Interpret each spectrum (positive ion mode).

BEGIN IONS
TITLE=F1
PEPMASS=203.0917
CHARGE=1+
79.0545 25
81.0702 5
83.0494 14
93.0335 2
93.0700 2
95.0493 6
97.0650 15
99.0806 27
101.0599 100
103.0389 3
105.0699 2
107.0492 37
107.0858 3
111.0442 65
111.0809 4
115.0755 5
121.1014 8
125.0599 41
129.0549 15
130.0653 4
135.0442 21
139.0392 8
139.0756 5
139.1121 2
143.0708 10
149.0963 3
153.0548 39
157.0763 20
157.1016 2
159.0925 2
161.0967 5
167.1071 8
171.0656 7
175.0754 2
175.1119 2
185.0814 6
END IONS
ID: Composition C9H15O5+; not identified further. RT 205 s.
Peaks:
  79.0545 C6H7+
  81.0702 C6H9+
  83.0494 C5H7O+
  95.0493 C6H7O+
  97.0650 C6H9O+
  99.0806 C6H11O+
  101.0599 C5H9O2+
  107.0492 C7H7O+ loss of C2H8O4
  111.0442 C6H7O2+ loss of C3H8O3
  111.0809 C7H11O+ loss of C2H4O4
  115.0755 C6H11O2+ loss of C3H4O3
  125.0599 C7H9O2+ loss of C2H6O3
  129.0549 C6H9O3+ loss of C3H6O2
  135.0442 C8H7O2+ loss of CH8O3
  139.0392 C7H7O3+ loss of C2H8O2
  139.0756 C8H11O2+ loss of CH2O2 + H2O
  143.0708 C7H11O3+ loss of C2H4O2
  153.0548 C8H9O3+ loss of CH6O2
  171.0656 C8H11O4+ loss of CH4O
  185.0814 C9H13O4+ loss of H2O

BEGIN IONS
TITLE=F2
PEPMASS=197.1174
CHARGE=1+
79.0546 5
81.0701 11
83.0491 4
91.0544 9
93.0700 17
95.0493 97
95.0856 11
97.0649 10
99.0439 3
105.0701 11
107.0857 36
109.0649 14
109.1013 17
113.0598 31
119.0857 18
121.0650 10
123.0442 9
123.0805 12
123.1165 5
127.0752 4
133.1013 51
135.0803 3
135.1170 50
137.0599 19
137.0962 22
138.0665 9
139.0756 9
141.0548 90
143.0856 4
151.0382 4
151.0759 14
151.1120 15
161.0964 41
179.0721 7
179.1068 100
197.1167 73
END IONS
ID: C11H17O3+; most likely C11H16O3 as [M+H]+. No structure assigned. RT 209 s.
Ranked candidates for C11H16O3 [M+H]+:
  Loliolide, CC1(C)CC(O)CC2(C)OC(=O)C=C12, p=0.18
  none of these, p=0.82
Peaks:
  79.0546 C6H7+
  81.0701 C6H9+
  83.0491 C5H7O+
  91.0544 C7H7+
  93.0700 C7H9+
  95.0493 C6H7O+
  95.0856 C7H11+
  97.0649 C6H9O+
  105.0701 C8H9+ loss of C3H8O3
  107.0857 C8H11+ loss of C3H6O3
  109.0649 C7H9O+ loss of C4H8O2
  109.1013 C8H13+ loss of C3H4O3
  113.0598 C6H9O2+ loss of C5H8O
  119.0857 C9H11+ loss of C2H6O3
  121.0650 C8H9O+ loss of C3H8O2
  123.0442 C7H7O2+ loss of C4H10O
  123.0805 C8H11O+ loss of C3H6O2
  123.1165 C9H15+ loss of C2H2O3
  133.1013 C10H13+ loss of CH2O2 + H2O
  135.1170 C10H15+ loss of CH2O3
  137.0599 C8H9O2+ loss of C3H8O
  137.0962 C9H13O+ loss of C2H4O2
  139.0756 C8H11O2+ loss of C3H6O
  141.0548 C7H9O3+ loss of C4H8
  151.0759 C9H11O2+ loss of C2H6O
  151.1120 C10H15O+ loss of CH2O2
  161.0964 C11H13O+ loss of 2 H2O
  179.1068 C11H15O2+ loss of H2O
  197.1167 precursor

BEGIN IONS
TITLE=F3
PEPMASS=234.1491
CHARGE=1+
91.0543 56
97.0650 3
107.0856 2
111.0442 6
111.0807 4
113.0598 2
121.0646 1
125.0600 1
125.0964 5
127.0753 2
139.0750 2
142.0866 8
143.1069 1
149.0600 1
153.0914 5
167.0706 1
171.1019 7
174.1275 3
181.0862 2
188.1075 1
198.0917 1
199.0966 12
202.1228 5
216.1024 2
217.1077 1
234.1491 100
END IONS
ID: Composition C14H20NO2+; not identified further. RT 205 s.
Peaks:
  91.0543 C7H7+
  97.0650 C6H9O+
  111.0442 C6H7O2+
  111.0807 C7H11O+
  125.0964 C8H13O+
  142.0866 C7H12NO2+ loss of C7H8
  153.0914 C9H13O2+ loss of C5H7N
  174.1275 C12H16N+ loss of C2H4O2
  202.1228 C13H16NO+ loss of CH4O
  234.1491 precursor

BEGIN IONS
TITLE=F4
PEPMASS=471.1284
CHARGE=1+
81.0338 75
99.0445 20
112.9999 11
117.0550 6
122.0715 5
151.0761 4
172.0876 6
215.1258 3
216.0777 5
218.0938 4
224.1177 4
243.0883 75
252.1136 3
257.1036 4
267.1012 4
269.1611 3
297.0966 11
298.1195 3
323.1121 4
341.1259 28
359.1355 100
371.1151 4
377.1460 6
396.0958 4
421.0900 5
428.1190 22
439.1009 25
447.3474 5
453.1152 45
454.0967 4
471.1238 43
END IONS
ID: Level 3: related to the [M+H]+ ion of flavin mononucleotide, Cc1cc2nc3c(=O)[nH]c(=O)nc-3n(CC(O)C(O)C(O)COP(=O)(O)O)c2cc1C, with +CH2 (+14.0157 Da). Likely C18H23N4O9P, observed as [M+H]+. The scaffold is a hypothesis. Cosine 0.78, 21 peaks. RT 205 s.
Peaks:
  81.0338 C5H5O+
  99.0445 C5H7O2+
  112.9999 CH6O4P+
  117.0550 C5H9O3+
  172.0876 C10H10N3+
  218.0938 C9H17NO3P+
  243.0883 C12H11N4O2+
  252.1136 C15H14N3O+
  257.1036 C13H13N4O2+
  298.1195 C16H16N3O3+
  377.1460 C17H21N4O6+ loss of CH3O3P
  396.0958 C16H19N3O7P+ loss of C2H5NO2
  421.0900 C17H18N4O7P+ loss of CH6O2
  439.1009 C17H20N4O8P+ loss of CH4O
  471.1238 precursor

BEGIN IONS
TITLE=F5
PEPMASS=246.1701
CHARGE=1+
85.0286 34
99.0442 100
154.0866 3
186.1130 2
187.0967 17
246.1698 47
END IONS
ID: Composition C12H24NO4+; not identified further. Class: Fatty Acyls. RT 206 s.
Peaks:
  85.0286 C4H5O2+
  99.0442 C5H7O2+
  187.0967 C9H15O4+ loss of C3H9N
  246.1698 precursor

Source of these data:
Sample origin: Pseudo-nitzschia delicatissima
Instrument: Q-Exactive
This injection: extract: unfiltered; material: culture dissolved organic matter
Study: Pseudonitzschia Metabolomes
